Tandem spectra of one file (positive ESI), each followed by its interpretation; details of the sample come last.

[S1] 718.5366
Minor (≤ 10 %): 95.0863 [C7H11+] 184.0728 [C5H15NO4P+] 239.2357 [C16H31O+] 579.5294 [C37H71O4+ (C2H6NO4P lost)]
Moderate (10–40 %): 265.2515 [C18H33O+] 308.2931 [C20H38NO+] 578.5223
Major (> 40 %): 577.5189 [C37H69O4+ (C2H8NO4P lost)]
Which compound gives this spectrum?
Composition C39H77NO8P+; not identified further. Class: Glycerophospholipids. Observed at 502 s.

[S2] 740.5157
Minor (≤ 10 %): 95.0862 109.1003 [C8H13+] 111.1158 [C8H15+] 121.0980 135.1137 164.0081 [C2H8NNaO4P+] 184.0684 247.2421 [C18H31+] 308.2961 339.2848 577.5146
Moderate (10–40 %): 265.2505 604.5414 [C35H75NO4P+ (C4HNaO4 lost)]
Major (> 40 %): 603.5340
Identity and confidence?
[M+Na]+ of PE 34:1, C39H76NO8P. This ion alone may not settle the call. Observed at 502 s.

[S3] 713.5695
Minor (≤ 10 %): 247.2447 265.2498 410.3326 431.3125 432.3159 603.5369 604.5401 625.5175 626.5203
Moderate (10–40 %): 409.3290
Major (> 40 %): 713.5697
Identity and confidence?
C43H78NaO6+; most likely C43H78O6 as [M+Na]+. No structure assigned. Class: Glycerolipids. Observed at 692 s.

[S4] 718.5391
Minor (≤ 10 %): 109.1009 185.0757 239.2336 265.2532 [C18H33O+] 309.3054 313.2750 339.2831
Moderate (10–40 %): 184.0711 [C5H15NO4P+] 579.5259
Major (> 40 %): 577.5176 [C37H69O4+ (C2H8NO4P lost)] 578.5237
What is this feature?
Composition C39H77NO8P+; not identified further. Class: Glycerophospholipids. Observed at 537 s.

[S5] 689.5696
Minor (≤ 10 %): 295.8953 411.3459 [C25H47O4+] 439.3782 [C27H51O4+] 461.3545 [C27H50NaO4+] 467.4059 489.3951 495.4368 523.4781 [C35H64NaO+ (C6H14O5 lost)]
Major (> 40 %): 689.5698 [precursor]
Best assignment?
Ion formula probably C41H78NaO6+. Observed at 784 s.

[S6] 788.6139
Minor (≤ 10 %): 95.0832 124.9989 184.0428 185.0786 602.5232 603.5247 605.5529 606.5580 785.6179 786.6282 788.6138 [precursor]
Moderate (10–40 %): 601.5194
Major (> 40 %): 184.0726 [C5H15NO4P+]
What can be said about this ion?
Fragments are those of a phosphatidylcholine. Mass fits PC 36:1, C44H86NO8P, as [M+H]+. Only the total of carbons and double bonds is known. Observed at 596 s.

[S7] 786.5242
Minor (≤ 10 %): 146.9822 [C4H4O4P+] 167.9775 185.0770 441.2419 604.5544 605.5634 669.4553 729.5154
Moderate (10–40 %): 601.5182 [C39H69O4+ (C3H8NO6P lost)] 602.5225 603.5292 [C39H71O4+ (C3H6NO6P lost)] 728.5269
Major (> 40 %): 184.0723 [C5H15NO4P+]
What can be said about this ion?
[M+H]+ of PS 36:3, C42H76NO10P. Observed at 548 s.

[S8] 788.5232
Minor (≤ 10 %): 86.0985 327.2281 506.2502 605.5511 786.5940
Moderate (10–40 %): 185.0775 601.5263 602.5265 788.5192 [precursor]
Major (> 40 %): 184.0728 [C5H15NO4P+]
Identity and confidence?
Formula only (level 4): ion C45H75NO8P+; adduct uncertain. Observed at 531 s.

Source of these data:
Instrument: maXis
Run type: blank
Method: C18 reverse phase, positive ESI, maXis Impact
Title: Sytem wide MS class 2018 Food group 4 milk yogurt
